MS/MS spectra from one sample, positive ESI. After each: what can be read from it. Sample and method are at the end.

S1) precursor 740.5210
81.0686,0.12 "C6H9+"
85.1010,0.11 "C6H13+"
95.0840,0.16
118.0718,0.10
119.0882,0.13
137.1339,0.11
164.0062,0.13
184.0726,0.20 "C5H15NO4P+"
203.1786,0.10 "C15H23+"
204.1935,0.10
283.0772,0.10
313.2744,0.45 "C19H37O3+"
314.2753,0.24
332.2999,0.10
361.2747,0.10 "C23H37O3+"
558.4915,0.18 "C36H64NO3+"
575.5627,0.11
599.5040,1.00 "C39H67O4+"
600.5055,0.29
601.5157,0.35
603.5110,0.11 "C35H72O5P+"
683.4842,0.11
Identity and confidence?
The ion is C41H75NO8P+. Class: Glycerophospholipids. Estimated probability 0.99. Eluted at 591 s.

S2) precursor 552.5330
85.1028,0.08
123.1151,0.17
142.9059,0.08
165.8754,0.10
201.1682,0.09
221.1072,0.09
251.7511,0.09
252.2679,0.27 "C17H34N+"
253.2547,0.10 "C17H33O+"
253.2848,0.09
263.8564,0.09
264.2678,1.00 "C18H34N+"
265.2694,0.18
278.2807,0.19
282.2764,0.39
283.2848,0.22
316.1724,0.09
436.3890,0.08
438.3746,0.08
470.9342,0.08
534.5146,0.11
550.6268,0.20
What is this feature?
Head-group and chain ions give ceramide: Cer 18:1;O2/17:0, C35H69NO3, [M+H]+. Double-bond positions are not determined. Eluted at 575 s.

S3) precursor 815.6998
80.9498,0.13
140.0710,0.08 "C7H10NO2+"
179.1761,0.07
184.0723,1.00 "C5H15NO4P+"
184.1143,0.13
185.0831,0.11
239.2287,0.07
252.2625,0.08
266.2514,0.08
288.9706,0.10
311.9664,0.08
370.8895,0.10
386.2707,0.09 "C24H36NO3+"
490.0271,0.08
495.1713,0.09
518.7614,0.07
532.7999,0.09
575.5057,0.08
670.7531,0.09
728.4984,0.07
758.5471,0.08
776.9819,0.09
Annotation?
sphingomyelin; SM 42:1;O2; C47H95N2O6P; [M+H]+. Eluted at 801 s.

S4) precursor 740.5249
91.0723,0.12
95.0939,0.15
120.9623,0.12
143.0179,0.12
147.1204,0.14
151.1512,0.14
157.1233,0.12 "C9H17O2+"
166.0857,0.12 "C9H12NO2+"
183.1145,0.12 "C7H20O3P+"
184.0721,0.16 "C5H15NO4P+"
203.1810,0.20 "C15H23+"
239.2339,0.13
266.1479,0.13
269.2247,0.13 "C20H29+"
313.2791,0.38
454.2827,0.13
499.2587,0.13
599.5013,1.00 "C39H67O4+"
600.5018,0.40
601.5001,0.16
615.5002,0.15 "C39H67O5+"
676.4081,0.13
Which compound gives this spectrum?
The ion is C41H75NO8P+. Class: Glycerophospholipids. Estimated probability 1.00. Eluted at 635 s.

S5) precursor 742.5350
121.0999,0.17 "C9H13+"
133.1065,0.18
151.1485,0.15 "C11H19+"
164.0060,0.15
184.0739,0.60 "C5H15NO4P+"
263.2388,0.19 "C18H31O+"
298.3412,0.15
311.2539,0.17
337.2673,0.17
349.2148,0.16
369.3711,0.16 "C24H49O2+"
425.4158,0.16 "C31H53+"
527.0067,0.18
548.9009,0.17
596.4606,0.15
599.5011,0.36 "C39H67O4+"
601.5206,1.00 "C39H69O4+"
602.5216,0.66
603.6136,0.20
603.8529,0.19
682.4539,0.18
682.5525,0.18
What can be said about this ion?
The ion is C41H77NO8P+. Class: Glycerophospholipids. Estimated probability 0.92. Eluted at 508 s.

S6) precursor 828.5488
146.9816,0.21 "C2H5NaO4P+"
184.0730,1.00
185.0708,0.19
186.0771,0.11
305.0987,0.13
305.9793,0.18
306.9800,0.21
353.2386,0.12
417.0041,0.11
443.1579,0.12
526.3458,0.13
638.6766,0.12
645.4860,0.15
646.4878,0.26
646.5375,0.14
647.4886,0.12
689.6360,0.18
769.4800,0.15 "C43H71NaO8P+"
819.6870,0.15
824.5772,0.13
825.4836,0.19
828.5554,0.40 "precursor"
Annotation?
The ion is C46H80NNaO8P+. Class: Glycerophospholipids. Another ion of the same compound would help confirm this. Estimated probability 0.92. Eluted at 538 s.

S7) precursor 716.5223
97.1047,0.12
126.1409,0.13
134.1105,0.15
149.1292,0.13
151.1117,0.14 "C10H15O+"
155.0121,0.13
159.0223,0.12
163.1472,0.13 "C12H19+"
221.2233,0.14
239.2407,0.15
245.2320,0.12
257.1127,0.17
263.2295,0.17
263.2367,0.13 "C18H31O+"
287.2394,0.12 "C20H31O+"
344.8670,0.14
409.2098,0.16
548.9936,0.14
575.5010,1.00 "C37H67O4+"
576.5019,0.29
577.5088,0.18
579.4651,0.13
Identity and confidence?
Level 3: PE 34:2 | C39H74NO8P | [M+H]+. Eluted at 695 s.

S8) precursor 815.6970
135.1163,0.14 "C10H15+"
183.9492,0.12
184.0733,1.00 "C5H15NO4P+"
186.0771,0.09
253.2487,0.11
264.2702,0.09 "C18H34N+"
285.8233,0.11
289.1702,0.10
309.2899,0.10 "C19H37N2O+"
319.0672,0.09
366.3405,0.10
425.3958,0.09 "C27H53O3+"
439.8039,0.09
456.1020,0.09
516.0037,0.09
586.8298,0.10
597.4763,0.10
643.5184,0.10 "C36H72N2O5P+"
671.1809,0.09
675.5861,0.09
682.4805,0.12
761.4904,0.11
Best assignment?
[M+H]+ of SM 42:1;O2, C47H95N2O6P (rule-based lipid annotation). Eluted at 469 s.

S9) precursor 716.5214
85.1028,0.06
95.0835,0.10
107.0925,0.07
109.1023,0.11 "C8H13+"
121.1042,0.09
123.1232,0.06
124.0134,0.07
124.1441,0.06
155.1062,0.06 "C9H15O2+"
175.1477,0.08 "C13H19+"
184.0746,0.26
191.1409,0.06
216.0904,0.06
263.2355,0.10 "C18H31O+"
282.2784,0.07 "C18H36NO+"
306.2764,0.10
313.2720,0.09 "C19H37O3+"
337.3266,0.06
573.4786,0.10
575.5020,1.00 "C37H67O4+"
576.5081,0.64 "C33H71NO4P+"
577.5166,0.15 "C37H69O4+"
What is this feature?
The ion is C39H75NO8P+. Class: Glycerophospholipids. Estimated probability 0.99. Eluted at 542 s.

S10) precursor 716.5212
57.9603,0.08
67.0947,0.08
95.0829,0.21
109.0965,0.07
123.1175,0.09 "C9H15+"
149.1343,0.08
184.0752,0.13 "C12H10NO+"
184.1073,0.10
226.9511,0.07
239.2334,0.13
245.2307,0.13
263.2354,0.15 "C18H31O+"
338.2695,0.07 "C20H36NO3+"
575.5012,1.00 "C37H67O4+"
575.5912,0.10
576.5061,0.32
577.5122,0.17
577.5966,0.08
577.7208,0.08
578.5068,0.13
579.5283,0.09
660.5792,0.16
Annotation?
The ion is C39H75NO8P+. Class: Glycerophospholipids. Estimated probability 1.00. Eluted at 788 s.

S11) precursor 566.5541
135.0052,0.07
236.2410,0.06
252.2663,0.16
264.2686,1.00 "C18H34N+"
265.2715,0.33
274.1815,0.09
281.2895,0.07
282.2787,0.30 "C18H36NO+"
283.2788,0.11
284.2220,0.06 "C16H30NO3+"
284.2939,0.14 "C18H38NO+"
288.1783,0.06
292.2978,0.06 "C20H38N+"
299.3059,0.07
310.3088,0.42 "C20H40NO+"
311.3166,0.06
312.1522,0.06
327.3373,0.12
361.9965,0.06
516.5449,0.06
530.5254,0.11 "C36H68NO+"
563.3810,0.06
Identity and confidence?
Lipid: Cer 18:1;O2/18:0 (C36H71NO3, [M+H]+). Eluted at 659 s.

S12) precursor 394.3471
58.8887,0.02
106.0644,0.02 "C7H8N+"
107.9625,0.02
109.1036,0.02
133.0861,0.02
134.0956,0.40 "C9H12N+"
135.0982,0.04
176.0344,0.02
183.2247,0.02
225.1369,0.02
231.9917,0.02
274.9990,0.02
283.3219,0.02
322.2577,0.06
322.8029,0.02
323.2608,0.09
334.9037,0.02
350.3641,0.02
355.2459,0.02
356.2451,0.02
389.2382,0.02
394.3475,1.00 "precursor"
What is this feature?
C28H44N+; most likely C28H43N as [M+H]+. No structure assigned. Class: Benzene and substituted derivatives. Estimated probability 0.99. Eluted at 635 s.
Ranked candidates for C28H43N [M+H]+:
  DODPA, CC(C)(C)CC(C)(C)c1ccc(Nc2ccc(C(C)(C)CC(C)(C)C)cc2)cc1, p=0.30
  CCC(C)CC(C)(C)c1ccc(Nc2ccc(C(C)(C)CC(C)(C)C)cc2)cc1, p=0.05
  none of these, p=0.65

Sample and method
Mass spectrometer: maXis
Run type: blank
Project: CF Strains ASM Media
